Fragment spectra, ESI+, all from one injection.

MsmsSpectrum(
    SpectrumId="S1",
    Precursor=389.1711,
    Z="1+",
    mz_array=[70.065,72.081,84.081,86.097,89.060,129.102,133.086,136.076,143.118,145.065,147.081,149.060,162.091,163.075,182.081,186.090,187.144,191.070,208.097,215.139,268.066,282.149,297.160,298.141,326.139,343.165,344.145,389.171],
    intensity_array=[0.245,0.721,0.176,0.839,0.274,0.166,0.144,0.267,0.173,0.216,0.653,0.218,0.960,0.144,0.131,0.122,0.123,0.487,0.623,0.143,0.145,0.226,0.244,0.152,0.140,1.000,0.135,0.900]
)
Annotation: Ion C20H25N2O6+, likely [M+H]+ of C20H24N2O6; structure open. Estimated probability 0.92. Elutes at 0.7 min.
Fragment ions: 70.065 = C4H8N+; 72.081 = C4H10N+; 84.081 = C5H10N+; 86.097 = C5H12N+; 89.060 = C4H9O2+; 129.102 = C6H13N2O+; 133.086 = C6H13O3+; 136.076 = C8H10NO+; 143.118 = C7H15N2O+; 145.065 = C10H9O+; 147.081 = C10H11O+; 149.060 = C9H9O2+; 162.091 = C10H12NO+; 163.075 = C10H11O2+; 182.081 = C9H12NO3+; 187.144 = C9H19N2O2+; 191.070 = C11H11O3+ (C9H14N2O3 lost); 208.097 = C11H14NO3+ (C9H11NO3 lost); 215.139 = C10H19N2O3+ (C10H6O3 lost); 282.149 = C18H20NO2+ (C2H5NO4 lost); 297.160 = C18H21N2O2+ (C2H4O4 lost); 298.141 = C15H22O6+•; 326.139 = C19H20NO4+ (CH5NO2 lost); 343.165 = C19H23N2O4+ (CH2O2 lost); 389.171 = C20H25N2O6+ (precursor)

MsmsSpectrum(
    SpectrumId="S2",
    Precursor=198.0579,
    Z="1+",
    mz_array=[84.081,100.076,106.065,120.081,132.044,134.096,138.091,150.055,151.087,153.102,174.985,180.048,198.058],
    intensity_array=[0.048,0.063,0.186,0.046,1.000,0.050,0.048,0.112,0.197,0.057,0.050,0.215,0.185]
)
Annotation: Ion formula probably C9H12NO2S+. Estimated probability 0.60. Elutes at 0.7 min.
Fragment ions: 84.081 = C5H10N+ (C4H2O2S lost); 100.076 = C5H10NO+ (C4H2OS lost); 106.065 = C7H8N+ (C2H4O2S lost); 120.081 = C8H10N+ (CH2O2S lost); 132.044 = C8H6NO+ (CH6OS lost); 134.096 = C9H12N+ (O2S lost); 138.091 = C8H12NO+ (COS lost); 150.055 = C8H8NO2+ (CH4S lost); 180.048 = C9H10NOS+ (H2O lost); 198.058 = C9H12NO2S+ (precursor)

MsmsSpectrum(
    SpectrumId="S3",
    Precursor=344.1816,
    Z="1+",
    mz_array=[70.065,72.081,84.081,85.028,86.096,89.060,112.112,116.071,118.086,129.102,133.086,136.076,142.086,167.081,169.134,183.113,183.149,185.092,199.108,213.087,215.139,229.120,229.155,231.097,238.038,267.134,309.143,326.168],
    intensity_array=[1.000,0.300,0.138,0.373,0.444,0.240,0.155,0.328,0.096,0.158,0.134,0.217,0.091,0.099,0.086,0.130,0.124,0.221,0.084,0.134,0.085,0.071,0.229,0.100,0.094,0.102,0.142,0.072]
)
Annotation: Ion C15H26N3O6+, likely [M+H]+ of C15H25N3O6; structure open. Estimated probability 0.78. Elutes at 0.8 min.
Candidates for C15H25N3O6 [M+H]+, with the chance of each: Asp-Pro-Ile, CCC(C)C(NC(=O)C1CCCN1C(=O)C(N)CC(=O)O)C(=O)O, p=17%; Pro-Asp-Ile, CCC(C)C(NC(=O)C(CC(=O)O)NC(=O)C1CCCN1)C(=O)O, p=13%; Asp-Leu-Pro, CC(C)CC(NC(=O)C(N)CC(=O)O)C(=O)N1CCCC1C(=O)O, p=6%; Leu-Asp-Pro, CC(C)CC(N)C(=O)NC(CC(=O)O)C(=O)N1CCCC1C(=O)O, p=6%; not listed, p=58%
Fragment ions: 70.065 = C4H8N+; 72.081 = C4H10N+; 84.081 = C5H10N+; 85.028 = C4H5O2+; 86.096 = C5H12N+; 89.060 = C4H9O2+; 112.112 = C7H14N+; 116.071 = C5H10NO2+; 118.086 = C5H12NO2+; 129.102 = C6H13N2O+; 133.086 = C6H13O3+; 136.076 = C8H10NO+; 142.086 = C7H12NO2+; 167.081 = C8H11N2O2+ (C7H15NO4 lost); 169.134 = C9H17N2O+ (C6H9NO5 lost); 183.113 = C9H15N2O2+ (C6H11NO4 lost); 183.149 = C10H19N2O+ (C5H7NO5 lost); 185.092 = C8H13N2O3+ (C7H13NO3 lost); 199.108 = C9H15N2O3+ (C6H11NO3 lost); 213.087 = C9H13N2O4+ (C6H13NO2 lost); 215.139 = C10H19N2O3+ (C5H7NO3 lost); 229.155 = C11H21N2O3+ (C4H5NO3 lost); 231.097 = C9H15N2O5+ (C6H11NO lost); 267.134 = C13H19N2O4+ (C2H7NO2 lost); 309.143 = C15H21N2O5+ (H2O + NH3 lost)

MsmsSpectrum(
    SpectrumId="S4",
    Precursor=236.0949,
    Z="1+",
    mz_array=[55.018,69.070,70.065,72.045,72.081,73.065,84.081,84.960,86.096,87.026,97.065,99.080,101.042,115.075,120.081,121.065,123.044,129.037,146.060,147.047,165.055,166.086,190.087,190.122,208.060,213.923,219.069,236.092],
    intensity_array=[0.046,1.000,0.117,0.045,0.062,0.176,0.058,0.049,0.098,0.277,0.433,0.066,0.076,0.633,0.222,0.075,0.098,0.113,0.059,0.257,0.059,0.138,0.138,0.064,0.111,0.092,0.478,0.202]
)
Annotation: Ion C9H18NO4S+, likely [M+H]+ of C9H17NO4S; structure open. Estimated probability 0.96. Elutes at 1.1 min.
Candidates for C9H17NO4S [M+H]+, with the chance of each: 6-(2-amino-2-carboxyethyl)sulfanylhexanoic acid, NC(CSCCCCCC(=O)O)C(=O)O, p=41%; CCCC(CC(=O)O)SCC(N)C(=O)O (in silico), p=3%; not listed, p=56%
Fragment ions: 55.018 = C3H3O+ (C6H15NO3S lost); 69.070 = C5H9+ (C4H9NO4S lost); 70.065 = C4H8N+ (C5H10O4S lost); 72.045 = C3H6NO+ (C6H12O3S lost); 72.081 = C4H10N+ (C5H8O4S lost); 73.065 = C4H9O+ (C5H9NO3S lost); 84.081 = C5H10N+ (C4H8O4S lost); 86.096 = C5H12N+ (C4H6O4S lost); 87.026 = C4H7S+ (C5H11NO4 lost); 97.065 = C6H9O+ (C3H9NO3S lost); 99.080 = C6H11O+ (C3H7NO3S lost); 101.042 = C5H9S+ (C4H9NO4 lost); 115.075 = C6H11O2+ (C3H7NO2S lost); 120.081 = C8H10N+ (CH8O4S lost); 121.065 = C8H9O+ (CH9NO3S lost); 123.044 = C7H7O2+ (C2H11NO2S lost); 129.037 = C6H9OS+ (C3H9NO3 lost); 146.060 = C9H8NO+ (H10O3S lost); 147.047 = C6H11O2S+ (C3H7NO2 lost); 166.086 = C9H12NO2+ (H6O2S lost); 219.069 = C9H15O4S+ (NH3 lost)

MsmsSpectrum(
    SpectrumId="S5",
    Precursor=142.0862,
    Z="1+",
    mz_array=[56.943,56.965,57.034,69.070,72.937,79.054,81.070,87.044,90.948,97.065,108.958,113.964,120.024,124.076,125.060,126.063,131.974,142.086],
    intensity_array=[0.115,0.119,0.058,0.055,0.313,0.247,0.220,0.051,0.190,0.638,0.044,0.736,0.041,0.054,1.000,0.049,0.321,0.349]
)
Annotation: The ion is C7H12NO2+. Estimated probability 0.98. Elutes at 1.1 min.
Fragment ions: 57.034 = C3H5O+ (C4H7NO lost); 69.070 = C5H9+ (C2H3NO2 lost); 79.054 = C6H7+ (CH5NO2 lost); 81.070 = C6H9+ (CH3NO2 lost); 87.044 = C4H7O2+ (C3H5N lost); 97.065 = C6H9O+ (CH3NO lost); 124.076 = C7H10NO+ (H2O lost); 125.060 = C7H9O2+ (NH3 lost); 142.086 = C7H12NO2+ (precursor)

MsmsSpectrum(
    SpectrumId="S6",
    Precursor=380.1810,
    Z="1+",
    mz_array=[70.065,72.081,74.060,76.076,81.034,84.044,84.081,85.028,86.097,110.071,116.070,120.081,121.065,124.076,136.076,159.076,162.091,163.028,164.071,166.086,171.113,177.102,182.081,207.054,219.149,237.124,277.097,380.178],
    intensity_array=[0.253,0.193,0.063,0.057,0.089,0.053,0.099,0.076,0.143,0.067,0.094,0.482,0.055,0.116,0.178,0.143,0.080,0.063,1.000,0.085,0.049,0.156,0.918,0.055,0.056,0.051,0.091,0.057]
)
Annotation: The ion is C18H26N3O6+. Estimated probability 0.95. Elutes at 1.2 min.
Fragment ions: 70.065 = C4H8N+; 72.081 = C4H10N+; 74.060 = C3H8NO+; 76.076 = C3H10NO+; 81.034 = C5H5O+; 84.044 = C4H6NO+; 84.081 = C5H10N+; 85.028 = C4H5O2+; 86.097 = C5H12N+; 110.071 = C5H8N3+; 116.070 = C5H10NO2+; 120.081 = C8H10N+; 121.065 = C8H9O+; 124.076 = C7H10NO+; 136.076 = C8H10NO+; 159.076 = C6H11N2O3+; 162.091 = C10H12NO+; 164.071 = C9H10NO2+; 166.086 = C9H12NO2+; 171.113 = C8H15N2O2+; 177.102 = C10H13N2O+; 182.081 = C9H12NO3+ (C9H14N2O3 lost); 219.149 = C13H19N2O+ (C5H7NO5 lost); 237.124 = C12H17N2O3+ (C6H9NO3 lost); 277.097 = C17H13N2O2+ (CH13NO4 lost); 380.178 = C18H26N3O6+ (precursor)

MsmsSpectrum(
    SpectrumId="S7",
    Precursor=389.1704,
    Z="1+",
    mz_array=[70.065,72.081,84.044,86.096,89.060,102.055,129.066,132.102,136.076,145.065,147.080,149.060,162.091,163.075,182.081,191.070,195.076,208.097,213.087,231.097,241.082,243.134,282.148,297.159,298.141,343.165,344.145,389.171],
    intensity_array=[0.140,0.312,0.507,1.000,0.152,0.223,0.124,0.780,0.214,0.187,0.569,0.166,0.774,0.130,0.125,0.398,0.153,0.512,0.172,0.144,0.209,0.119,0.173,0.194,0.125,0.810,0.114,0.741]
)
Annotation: Ion C20H25N2O6+, likely [M+H]+ of C20H24N2O6; structure open. Estimated probability 0.92. Elutes at 1.2 min.
Fragment ions: 70.065 = C4H8N+; 72.081 = C4H10N+; 84.044 = C4H6NO+; 86.096 = C5H12N+; 89.060 = C4H9O2+; 102.055 = C4H8NO2+; 129.066 = C5H9N2O2+; 132.102 = C6H14NO2+; 136.076 = C8H10NO+; 145.065 = C10H9O+; 147.080 = C10H11O+; 149.060 = C9H9O2+; 162.091 = C10H12NO+; 163.075 = C10H11O2+; 182.081 = C9H12NO3+; 191.070 = C11H11O3+ (C9H14N2O3 lost); 195.076 = C9H11N2O3+ (C11H14O3 lost); 208.097 = C11H14NO3+ (C9H11NO3 lost); 213.087 = C9H13N2O4+ (C11H12O2 lost); 231.097 = C9H15N2O5+ (C11H10O lost); 241.082 = C10H13N2O5+ (C10H12O lost); 243.134 = C11H19N2O4+ (C9H6O2 lost); 282.148 = C18H20NO2+ (C2H5NO4 lost); 297.159 = C18H21N2O2+ (C2H4O4 lost); 298.141 = C15H22O6+•; 343.165 = C19H23N2O4+ (CH2O2 lost); 389.171 = C20H25N2O6+ (precursor)

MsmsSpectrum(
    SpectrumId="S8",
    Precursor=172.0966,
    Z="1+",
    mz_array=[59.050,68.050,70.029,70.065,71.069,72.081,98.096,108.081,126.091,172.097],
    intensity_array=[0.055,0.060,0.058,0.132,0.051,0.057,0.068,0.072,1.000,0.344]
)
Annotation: Level 3: related to the [M+H]+ ion of 1-Methylpiperidine-2-carboxylic acid, CN1CCCCC1C(=O)O, with +CO (+27.9949 Da). Likely C8H13NO3, observed as [M+H]+. Treat the relationship as a lead only. Elutes at 1.3 min.
Fragment ions: 68.050 = C4H6N+ (C4H8O3 lost); 70.029 = C3H4NO+ (C5H10O2 lost); 70.065 = C4H8N+ (C4H6O3 lost); 98.096 = C6H12N+ (C2H2O3 lost); 126.091 = C7H12NO+ (CH2O2 lost); 172.097 = C8H14NO3+ (precursor)

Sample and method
Sample origin: Homo sapiens
Instrument: Q Exactive
Study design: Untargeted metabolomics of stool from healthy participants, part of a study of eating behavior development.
Sample: material: stool; clinical group: healthy; method: C18 RP-UHPLC, Q Exactive, positive mode; extract: ethanol-water (9:1)
Data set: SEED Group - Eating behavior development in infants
Tags: Metabolomics
